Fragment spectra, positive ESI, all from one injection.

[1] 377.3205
377.3205;100 [C28H41+ (precursor)]
157.1014;47 [C12H13+]
159.1170;38 [C12H15+]
171.1170;8 [C13H15+]
149.1327;6 [C11H17+]
83.0862;5 [C6H11+]
107.0860;5 [C8H11+]
197.1326;4 [C15H17+]
253.1943;3
336.1213;3
95.0862;3 [C7H11+]
93.0704;3 [C7H9+]
135.1170;3 [C10H15+]
81.0706;3 [C6H9+]
121.1016;3 [C9H13+]
251.1796;2 [C19H23+]
185.1326;2 [C14H17+]
183.1164;2 [C14H15+]
The ion is C28H41+. Confidence 0.99. It comes off at 702 s.
Chance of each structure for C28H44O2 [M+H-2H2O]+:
6% CC1=C(C=CC2=CCCC3(C)C2CCC3C(C)C=CC(C)C(C)C)CC(O)CC1O
5% CC(C)C(C)C=CC(C)C1CCC2C3=C(CCC21C)C1(C)CCC(O)CC1(O)C=C3 (in silico)
89% something else

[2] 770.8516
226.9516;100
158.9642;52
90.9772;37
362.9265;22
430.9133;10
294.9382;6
No confident match or formula. It comes off at 704 s.

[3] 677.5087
677.5083;100 [C37H70N2NaO7+ (precursor)]
590.4771;13 [C34H65NNaO5+ (loss of C3H5NO2)]
200.9522;11
435.2828;10 [C22H40N2NaO5+]
128.0322;6 [C3H7NNaO3+]
659.4949;4
417.2739;3 [C22H38N2NaO4+]
348.2504;3
336.9259;2
172.2144;1
149.0251;1
128.8959;1
201.9573;1
75.9968;1
Likely formula C37H70N2O7 ([M+Na]+, ion C37H70N2NaO7+). Confidence 0.94. It comes off at 706 s.
Chance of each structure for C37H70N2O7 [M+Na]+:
50% CC(C)CCCCCCCCCCCC(=O)OC(CCCCCCCCCCCC(C)C)CC(=O)NCC(=O)NC(CO)C(=O)O
11% NAGlySer 15:0/17:0, CCCCCCCCCCCCCCC(=O)OC(CCCCCCCC)CCCCCCCC(=O)NCC(=O)NC(CO)C(=O)O
4% CCCC(C)CCCCCCCCCC(CC(=O)NCC(=O)NC(CO)C(=O)O)OC(=O)CCCCCCCCCCCC(C)C
35% something else

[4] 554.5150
536.5042;100 [C34H66NO3+ (loss of H2O)]
282.2791;28 [C18H36NO+]
264.2687;19 [C18H34N+]
121.1015;18 [C9H13+]
81.0705;14 [C6H9+]
95.0861;14 [C7H11+]
93.0704;13 [C7H9+]
107.0860;12 [C8H11+]
135.1169;11 [C10H15+]
272.2582;11 [C16H34NO2+]
119.0859;9 [C9H11+]
109.1016;8 [C8H13+]
79.0549;8 [C6H7+]
145.1013;7 [C11H13+]
133.1013;7 [C10H13+]
518.4929;6 [C34H64NO2+ (loss of 2 H2O)]
83.0862;6 [C6H11+]
123.1171;5 [C9H15+]
The ion is C34H68NO4+. Likely class: Sphingolipids. Confidence 1.00. It comes off at 712 s.

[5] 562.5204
264.2687;100 [C18H34N+]
262.2530;47 [C18H32N+]
282.2798;11 [C18H36NO+]
544.5103;10 [C36H66NO2+ (loss of H2O)]
252.2690;8 [C17H34N+]
81.0706;8 [C6H9+]
280.2636;8 [C18H34NO+]
82.0657;6 [C5H8N+]
95.0861;5 [C7H11+]
527.4789;5
121.1014;5 [C9H13+]
109.1017;5 [C8H13+]
93.0702;4
250.2535;4
526.4976;4
91.9199;3
107.0859;3
79.0550;3
[M+H]+ of Cer 36:3;O2, C36H67NO3 (rule-based lipid annotation). It comes off at 719 s.

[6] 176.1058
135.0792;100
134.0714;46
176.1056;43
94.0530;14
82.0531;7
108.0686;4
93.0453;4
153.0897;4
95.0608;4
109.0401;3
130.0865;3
Not annotated. It comes off at 730 s.

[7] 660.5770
285.2425;100 [C17H33O3+]
313.2739;53 [C19H37O3+]
95.0861;25 [C7H11+]
109.1016;14 [C8H13+]
81.0706;14 [C6H9+]
211.2058;14 [C14H27O+]
123.1173;10 [C9H15+]
97.1017;9 [C7H13+]
85.1019;8 [C6H13+]
83.0862;8 [C6H11+]
239.2371;7 [C16H31O+]
111.1175;5 [C8H15+]
137.1324;5 [C10H17+]
266.2841;5 [C18H36N+]
75.0449;4
252.8777;3
303.2532;3
229.2178;3
The ion is best explained as C38H78NO7+. It comes off at 736 s.

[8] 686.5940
313.2737;100 [C19H37O3+]
95.0861;15 [C7H11+]
81.0705;12 [C6H9+]
239.2368;10 [C16H31O+]
109.1016;10 [C8H13+]
83.0861;8 [C6H11+]
85.1018;6 [C6H13+]
97.1018;5 [C7H13+]
123.1169;5 [C9H15+]
339.2899;5 [C21H39O3+]
135.1172;4
257.2475;4
121.1012;3
264.2677;3
247.2423;3
137.1323;3
331.2850;3
Best ion formula, uncertain: C40H80NO7+. Confidence 0.85. It comes off at 740 s.

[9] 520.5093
264.2686;100 [C18H34N+]
282.2792;11 [C18H36NO+]
252.2687;10 [C17H34N+]
520.5107;5 [C34H66NO2+ (precursor)]
82.0657;4
Level 3: Cer 18:1;O2/16:0 | C34H67NO3 | [M+H-H2O]+. Double-bond positions are not determined. It comes off at 761 s.

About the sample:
Sample origin: Mus musculus
Instrument: Q Exactive
Preparation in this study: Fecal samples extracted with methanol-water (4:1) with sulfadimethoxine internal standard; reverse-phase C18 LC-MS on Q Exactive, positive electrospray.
Extract: methanol-water (4:1)
Health: healthy
Method: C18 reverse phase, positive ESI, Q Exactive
Material: feces
Data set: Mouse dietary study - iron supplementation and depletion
